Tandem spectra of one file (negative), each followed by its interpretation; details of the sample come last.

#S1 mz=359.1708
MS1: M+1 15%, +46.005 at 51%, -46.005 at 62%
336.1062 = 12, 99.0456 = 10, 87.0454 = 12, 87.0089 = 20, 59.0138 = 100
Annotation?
Ion formula C17H27O8-; adduct and structure open. (p = 0.97). Eluted at 872 s. CE 30.
Peaks: 59.0138: C2H3O2- | 87.0089: C3H3O3- | 87.0454: C4H7O2- | 99.0456: C5H7O2-

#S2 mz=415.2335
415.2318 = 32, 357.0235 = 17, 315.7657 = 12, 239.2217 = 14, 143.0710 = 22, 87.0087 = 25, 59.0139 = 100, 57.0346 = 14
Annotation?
Ion formula C21H35O8-; adduct and structure open. (p = 0.98). Eluted at 873 s. CE 30.
Peaks: 57.0346: C3H5O- | 59.0139: C2H3O2- | 87.0087: C3H3O3- | 143.0710: C7H11O3- | 415.2318: precursor

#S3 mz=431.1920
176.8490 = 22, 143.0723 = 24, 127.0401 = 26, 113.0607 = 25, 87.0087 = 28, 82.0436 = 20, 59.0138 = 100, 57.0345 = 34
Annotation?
Ion formula C20H31O10-; adduct and structure open. (p = 0.95). Eluted at 873 s. CE 30.
Peaks: 57.0345: C3H5O- | 59.0138: C2H3O2- | 87.0087: C3H3O3- | 113.0607: C6H9O2- | 127.0401: C6H7O3- | 143.0723: C7H11O3-

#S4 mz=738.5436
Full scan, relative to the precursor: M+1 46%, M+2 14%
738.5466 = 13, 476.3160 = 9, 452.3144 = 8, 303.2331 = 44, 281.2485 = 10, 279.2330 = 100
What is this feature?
Tentative composition C42H77NO7P-. Eluted at 874 s. CE 30.
Peaks: 279.2330: C18H31O2- | 281.2485: C18H33O2- | 303.2331: C20H31O2- | 452.3144: C22H47NO6P- | 476.3160: C24H47NO6P- | 738.5466: precursor

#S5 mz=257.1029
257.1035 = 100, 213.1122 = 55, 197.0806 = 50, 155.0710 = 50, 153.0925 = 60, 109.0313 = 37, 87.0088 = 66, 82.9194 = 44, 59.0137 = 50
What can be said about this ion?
Ion formula C12H17O6-; adduct and structure open. (p = 0.99). Eluted at 874 s. CE 30.
Peaks: 59.0137: C2H3O2- loss of C10H14O4 | 87.0088: C3H3O3- loss of C9H14O3 | 153.0925: C9H13O2- loss of C3H4O4 | 155.0710: C8H11O3- loss of C4H6O3 | 213.1122: C11H17O4- loss of CO2 | 257.1035: precursor

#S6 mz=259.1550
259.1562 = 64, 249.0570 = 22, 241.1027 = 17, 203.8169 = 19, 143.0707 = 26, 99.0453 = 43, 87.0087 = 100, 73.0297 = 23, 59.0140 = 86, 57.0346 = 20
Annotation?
Ion formula C13H23O5-; adduct and structure open. (p = 1.00). Eluted at 874 s. CE 30.
Peaks: 57.0346: C3H5O- | 59.0140: C2H3O2- | 73.0297: C3H5O2- loss of C10H18O3 | 87.0087: C3H3O3- loss of C10H20O2 | 99.0453: C5H7O2- loss of C8H16O3 | 143.0707: C7H11O3- loss of C6H12O2 | 259.1562: precursor

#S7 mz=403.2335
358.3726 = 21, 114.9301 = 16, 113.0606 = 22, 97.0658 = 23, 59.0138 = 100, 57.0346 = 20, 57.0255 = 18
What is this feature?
Ion formula C20H35O8-; adduct and structure open. (p = 0.98). Eluted at 874 s. CE 30.
Peaks: 57.0346: C3H5O- | 59.0138: C2H3O2- | 97.0658: C6H9O- | 113.0606: C6H9O2-

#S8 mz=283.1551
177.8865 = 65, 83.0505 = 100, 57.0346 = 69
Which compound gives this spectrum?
Ion formula C15H23O5-; adduct and structure open. (p = 0.91). Eluted at 875 s. CE 30.
Peaks: 57.0346: C3H5O- | 83.0505: C5H7O-

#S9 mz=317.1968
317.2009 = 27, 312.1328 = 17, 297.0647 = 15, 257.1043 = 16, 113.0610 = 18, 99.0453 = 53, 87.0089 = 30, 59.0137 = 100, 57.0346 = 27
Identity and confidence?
Ion formula C16H29O6-; adduct and structure open. (p = 0.98). Eluted at 875 s. CE 30.
Peaks: 57.0346: C3H5O- | 59.0137: C2H3O2- | 87.0089: C3H3O3- | 99.0453: C5H7O2- | 113.0610: C6H9O2-

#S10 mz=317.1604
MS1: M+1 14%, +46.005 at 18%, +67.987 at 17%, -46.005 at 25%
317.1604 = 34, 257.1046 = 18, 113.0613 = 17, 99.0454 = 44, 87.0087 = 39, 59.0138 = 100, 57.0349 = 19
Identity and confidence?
Ion formula C15H25O7-; adduct and structure open. (p = 0.92). Eluted at 875 s. CE 30.
Peaks: 57.0349: C3H5O- | 59.0138: C2H3O2- | 87.0087: C3H3O3- | 99.0454: C5H7O2- | 113.0613: C6H9O2- | 317.1604: precursor

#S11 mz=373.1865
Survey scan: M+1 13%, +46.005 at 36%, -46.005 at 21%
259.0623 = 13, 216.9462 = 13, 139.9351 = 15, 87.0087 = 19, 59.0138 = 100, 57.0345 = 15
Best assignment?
Ion formula C18H29O8-; adduct and structure open. (p = 0.98). Eluted at 875 s. CE 30.
Peaks: 57.0345: C3H5O- | 59.0138: C2H3O2- | 87.0087: C3H3O3-

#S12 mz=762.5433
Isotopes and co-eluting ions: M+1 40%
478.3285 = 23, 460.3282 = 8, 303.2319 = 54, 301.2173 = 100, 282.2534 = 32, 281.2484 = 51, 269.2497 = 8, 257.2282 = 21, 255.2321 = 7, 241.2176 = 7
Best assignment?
C44H77NO7P-; most likely C44H78NO7P as [M-H]-. No structure assigned. (p = 0.93). Eluted at 875 s. CE 30.
Peaks: 241.2176: C15H29O2- | 255.2321: C16H31O2- | 257.2282: C19H29- | 281.2484: C18H33O2- | 301.2173: C20H29O2-

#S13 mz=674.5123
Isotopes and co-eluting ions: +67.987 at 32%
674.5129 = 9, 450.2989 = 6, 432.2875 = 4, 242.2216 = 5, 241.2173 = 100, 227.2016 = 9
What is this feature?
Unknown. Eluted at 876 s. CE 30.

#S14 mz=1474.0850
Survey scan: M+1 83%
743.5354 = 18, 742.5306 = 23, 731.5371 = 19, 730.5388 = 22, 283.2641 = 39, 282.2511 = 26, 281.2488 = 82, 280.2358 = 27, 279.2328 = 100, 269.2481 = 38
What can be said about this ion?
Unassigned. Eluted at 876 s. CE 30.

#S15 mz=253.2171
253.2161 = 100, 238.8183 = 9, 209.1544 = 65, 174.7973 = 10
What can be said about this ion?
Ion formula C16H29O2-; adduct and structure open. May be an in-source fragment. (p = 1.00). Eluted at 876 s. CE 30.
Peaks: 209.1544: C13H21O2- loss of C3H8 | 253.2161: precursor

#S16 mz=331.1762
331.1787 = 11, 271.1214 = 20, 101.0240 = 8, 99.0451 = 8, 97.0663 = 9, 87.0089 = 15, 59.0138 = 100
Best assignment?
Ion formula C16H27O7-; adduct and structure open. (p = 0.98). Eluted at 876 s. CE 30.
Peaks: 59.0138: C2H3O2- | 87.0089: C3H3O3- | 97.0663: C6H9O- | 99.0451: C5H7O2- | 101.0240: C4H5O3- | 331.1787: precursor

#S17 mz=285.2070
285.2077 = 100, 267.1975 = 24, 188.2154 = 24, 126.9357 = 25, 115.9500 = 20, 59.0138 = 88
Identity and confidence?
Ion formula C16H29O4-; adduct and structure open. (p = 0.99). Eluted at 876 s. CE 30.
Peaks: 59.0138: C2H3O2- | 267.1975: C16H27O3- loss of H2O | 285.2077: precursor

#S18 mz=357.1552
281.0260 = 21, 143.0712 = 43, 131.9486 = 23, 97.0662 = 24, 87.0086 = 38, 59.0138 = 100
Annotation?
Ion formula C17H25O8-; adduct and structure open. (p = 0.96). Eluted at 876 s. CE 30.
Peaks: 59.0138: C2H3O2- | 87.0086: C3H3O3- | 97.0662: C6H9O- | 143.0712: C7H11O3-

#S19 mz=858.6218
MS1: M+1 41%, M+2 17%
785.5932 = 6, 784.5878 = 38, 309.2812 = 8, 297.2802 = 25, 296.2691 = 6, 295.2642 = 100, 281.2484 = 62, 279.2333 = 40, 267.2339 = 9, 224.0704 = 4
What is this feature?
Level 3: PC 37:2 | C45H86NO8P | [M+CH3COO]-. Sum composition; the individual chains are not resolved. Eluted at 877 s. CE 30.
Peaks: 267.2339: C17H31O2- | 279.2333: C18H31O2- | 281.2484: C18H33O2- | 295.2642: C19H35O2- | 297.2802: C19H37O2- | 784.5878: C44H83NO8P- loss of C3H6O2

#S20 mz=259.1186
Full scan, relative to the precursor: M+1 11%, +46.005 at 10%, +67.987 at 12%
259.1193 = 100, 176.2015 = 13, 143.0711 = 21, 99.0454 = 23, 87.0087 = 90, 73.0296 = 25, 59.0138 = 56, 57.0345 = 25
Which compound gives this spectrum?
Ion formula C12H19O6-; adduct and structure open. (p = 1.00). Eluted at 877 s. CE 30.
Peaks: 57.0345: C3H5O- | 59.0138: C2H3O2- | 73.0296: C3H5O2- loss of C9H14O4 | 87.0087: C3H3O3- loss of C9H16O3 | 99.0454: C5H7O2- loss of C7H12O4 | 143.0711: C7H11O3- loss of C5H8O3 | 259.1193: precursor

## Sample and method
Sample origin: Caenorhabditis elegans
MS platform: Thermo Orbitrap ID-X Tribrid
Time: day 1 adult
Genotype: wild type
Material: whole worms (day 1 adults)
Method: negative mode lipidomics, C18
Medium: NGM plates with OP50, 51 mM NaCl
Sample: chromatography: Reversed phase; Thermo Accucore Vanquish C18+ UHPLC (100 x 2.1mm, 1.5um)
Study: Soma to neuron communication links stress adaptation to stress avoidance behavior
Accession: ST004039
